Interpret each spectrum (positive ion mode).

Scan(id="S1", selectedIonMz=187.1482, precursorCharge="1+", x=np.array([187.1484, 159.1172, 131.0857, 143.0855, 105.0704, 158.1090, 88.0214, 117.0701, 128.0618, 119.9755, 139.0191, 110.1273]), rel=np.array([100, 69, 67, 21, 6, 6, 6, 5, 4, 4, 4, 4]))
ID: Ion formula C14H19+; adduct and structure open. Eluted at 1056 s.
Fragment ions: 105.0704 C8H9+; 117.0701 C9H9+; 131.0857 C10H11+; 143.0855 C11H11+; 159.1172 C12H15+; 187.1484 precursor

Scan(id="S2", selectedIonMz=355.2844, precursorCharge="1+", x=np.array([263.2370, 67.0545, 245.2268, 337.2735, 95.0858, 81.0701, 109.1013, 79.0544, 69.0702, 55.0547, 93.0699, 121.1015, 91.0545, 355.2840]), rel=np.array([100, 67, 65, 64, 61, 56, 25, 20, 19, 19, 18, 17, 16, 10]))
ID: Tentative: MG 18:2 (C21H38O4, [M+H]+). The chain is known only by its carbons and double bonds. Eluted at 1065 s.
Fragment ions: 79.0544 C6H7+; 81.0701 C6H9+; 91.0545 C7H7+; 93.0699 C7H9+; 95.0858 C7H11+; 109.1013 C8H13+; 121.1015 C9H13+; 245.2268 C18H29+; 263.2370 C18H31O+; 337.2735 C21H37O3+; 355.2840 precursor

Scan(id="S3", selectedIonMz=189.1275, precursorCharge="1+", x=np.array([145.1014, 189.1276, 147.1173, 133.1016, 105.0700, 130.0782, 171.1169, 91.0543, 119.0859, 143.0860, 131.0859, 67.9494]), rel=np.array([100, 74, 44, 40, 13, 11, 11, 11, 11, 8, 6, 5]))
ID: Ion formula C13H17O+; adduct and structure open. Eluted at 1065 s.
Fragment ions: 91.0543 C7H7+; 105.0700 C8H9+; 119.0859 C9H11+; 130.0782 C10H10+•; 131.0859 C10H11+; 133.1016 C10H13+; 143.0860 C11H11+; 145.1014 C11H13+; 147.1173 C11H15+; 171.1169 C13H15+; 189.1276 precursor

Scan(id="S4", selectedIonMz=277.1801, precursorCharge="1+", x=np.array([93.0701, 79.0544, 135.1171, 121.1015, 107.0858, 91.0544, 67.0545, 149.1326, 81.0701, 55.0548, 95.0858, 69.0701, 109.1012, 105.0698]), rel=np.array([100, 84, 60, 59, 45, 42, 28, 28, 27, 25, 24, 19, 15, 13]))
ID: Ion formula C17H25O3+; adduct and structure open. Eluted at 1069 s.
Fragment ions: 55.0548 C4H7+; 67.0545 C5H7+; 69.0701 C5H9+; 79.0544 C6H7+; 81.0701 C6H9+; 91.0544 C7H7+; 93.0701 C7H9+; 95.0858 C7H11+; 105.0698 C8H9+; 107.0858 C8H11+; 109.1012 C8H13+; 121.1015 C9H13+; 135.1171 C10H15+; 149.1326 C11H17+

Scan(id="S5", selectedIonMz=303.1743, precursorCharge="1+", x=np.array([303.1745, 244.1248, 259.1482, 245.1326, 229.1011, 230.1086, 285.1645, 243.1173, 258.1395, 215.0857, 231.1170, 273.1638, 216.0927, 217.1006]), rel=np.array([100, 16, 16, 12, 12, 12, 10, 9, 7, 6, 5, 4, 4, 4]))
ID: Ion formula C22H23O+; adduct and structure open. Eluted at 1070 s.
Fragment ions: 215.0857 C17H11+; 216.0927 C17H12+•; 217.1006 C17H13+; 229.1011 C18H13+; 230.1086 C18H14+•; 231.1170 C18H15+; 243.1173 C19H15+; 244.1248 C19H16+•; 245.1326 C19H17+; 259.1482 C20H19+; 273.1638 C21H21+; 285.1645 C22H21+; 303.1745 precursor

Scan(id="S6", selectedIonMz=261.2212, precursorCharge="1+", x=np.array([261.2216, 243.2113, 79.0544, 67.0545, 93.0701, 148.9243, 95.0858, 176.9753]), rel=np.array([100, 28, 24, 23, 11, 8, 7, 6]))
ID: Ion formula C18H29O+; adduct and structure open. Eluted at 1076 s.
Fragment ions: 67.0545 C5H7+; 79.0544 C6H7+; 93.0701 C7H9+; 95.0858 C7H11+; 243.2113 C18H27+; 261.2216 precursor

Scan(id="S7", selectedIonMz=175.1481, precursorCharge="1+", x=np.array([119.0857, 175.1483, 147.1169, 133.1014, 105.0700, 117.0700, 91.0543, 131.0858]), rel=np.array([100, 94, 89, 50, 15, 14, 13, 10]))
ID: Ion formula C13H19+; adduct and structure open. Eluted at 1078 s.
Fragment ions: 91.0543 C7H7+; 105.0700 C8H9+; 117.0700 C9H9+; 119.0857 C9H11+; 131.0858 C10H11+; 133.1014 C10H13+; 147.1169 C11H15+; 175.1483 precursor

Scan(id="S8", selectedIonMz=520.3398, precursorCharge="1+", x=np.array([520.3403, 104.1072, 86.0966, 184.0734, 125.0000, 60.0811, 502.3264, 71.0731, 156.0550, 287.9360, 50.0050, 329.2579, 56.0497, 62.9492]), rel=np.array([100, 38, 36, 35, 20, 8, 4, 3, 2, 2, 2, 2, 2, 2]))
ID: LPC 18:2, C26H50NO7P, [M+H]+; lysophosphatidylcholine by its class-specific fragments. Eluted at 1081 s.
Fragment ions: 56.0497 C3H6N+; 60.0811 C3H10N+; 86.0966 C5H12N+; 104.1072 C5H14NO+; 125.0000 C2H6O4P+; 184.0734 C5H15NO4P+; 520.3403 precursor

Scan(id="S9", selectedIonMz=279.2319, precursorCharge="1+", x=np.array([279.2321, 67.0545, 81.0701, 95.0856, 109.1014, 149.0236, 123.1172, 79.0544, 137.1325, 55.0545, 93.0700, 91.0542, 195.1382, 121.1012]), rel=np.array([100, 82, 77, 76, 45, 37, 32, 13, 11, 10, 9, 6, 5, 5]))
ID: Ion formula C18H31O2+; adduct and structure open. Class: Fatty Acyls. Eluted at 1082 s.
Fragment ions: 55.0545 C4H7+; 67.0545 C5H7+; 79.0544 C6H7+; 81.0701 C6H9+; 91.0542 C7H7+; 93.0700 C7H9+; 95.0856 C7H11+; 109.1014 C8H13+; 121.1012 C9H13+; 123.1172 C9H15+; 137.1325 C10H17+; 195.1382 C12H19O2+; 279.2321 precursor

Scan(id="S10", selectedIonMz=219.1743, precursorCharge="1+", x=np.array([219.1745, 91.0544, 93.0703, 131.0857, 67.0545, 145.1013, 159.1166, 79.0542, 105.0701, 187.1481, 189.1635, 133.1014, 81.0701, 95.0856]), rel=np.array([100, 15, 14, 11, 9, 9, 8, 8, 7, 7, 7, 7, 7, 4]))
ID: Ion formula C15H23O+; adduct and structure open. Eluted at 1083 s.
Fragment ions: 67.0545 C5H7+; 79.0542 C6H7+; 81.0701 C6H9+; 91.0544 C7H7+; 93.0703 C7H9+; 95.0856 C7H11+; 105.0701 C8H9+; 131.0857 C10H11+; 133.1014 C10H13+; 145.1013 C11H13+; 159.1166 C12H15+; 187.1481 C14H19+; 189.1635 C14H21+; 219.1745 precursor

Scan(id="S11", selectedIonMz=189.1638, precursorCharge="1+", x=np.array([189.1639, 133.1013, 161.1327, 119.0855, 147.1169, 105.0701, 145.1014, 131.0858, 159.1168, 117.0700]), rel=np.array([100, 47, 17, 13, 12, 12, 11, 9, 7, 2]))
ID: Ion formula C14H21+; adduct and structure open. Eluted at 1087 s.
Structure candidates for C14H22O [M+H-H2O]+, most likely first: 0.37 2,6-Di-tert-butylphenol, CC(C)(C)c1cccc(C(C)(C)C)c1O; 0.63 not listed
Fragment ions: 105.0701 C8H9+; 117.0700 C9H9+; 119.0855 C9H11+; 131.0858 C10H11+; 133.1013 C10H13+; 145.1014 C11H13+; 147.1169 C11H15+; 159.1168 C12H15+; 161.1327 C12H17+; 189.1639 precursor

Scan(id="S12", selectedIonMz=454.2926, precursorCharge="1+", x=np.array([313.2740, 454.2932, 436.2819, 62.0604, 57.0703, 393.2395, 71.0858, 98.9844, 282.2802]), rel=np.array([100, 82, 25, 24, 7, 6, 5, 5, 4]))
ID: Fragments are those of a lysophosphatidylethanolamine. Mass fits LPE 16:0, C21H44NO7P, as [M+H]+. Eluted at 1089 s.
Fragment ions: 57.0703 C4H9+; 62.0604 C2H8NO+; 71.0858 C5H11+; 98.9844 H4O4P+; 282.2802 C18H36NO+; 313.2740 C19H37O3+; 393.2395 C19H38O6P+; 436.2819 C21H43NO6P+; 454.2932 precursor

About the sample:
Organism or sample type: Camellia sinensis
Acquired on: Thermo Q-Exactive Focus
Material: dark tea leaves
Time: 6 years storage
Factory: Yunnan Menghai Tea Factory
Treatment: Pu-erh tea
Dataset: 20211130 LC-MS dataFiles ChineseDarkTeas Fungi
Tags: Chinese dark teas, fungi
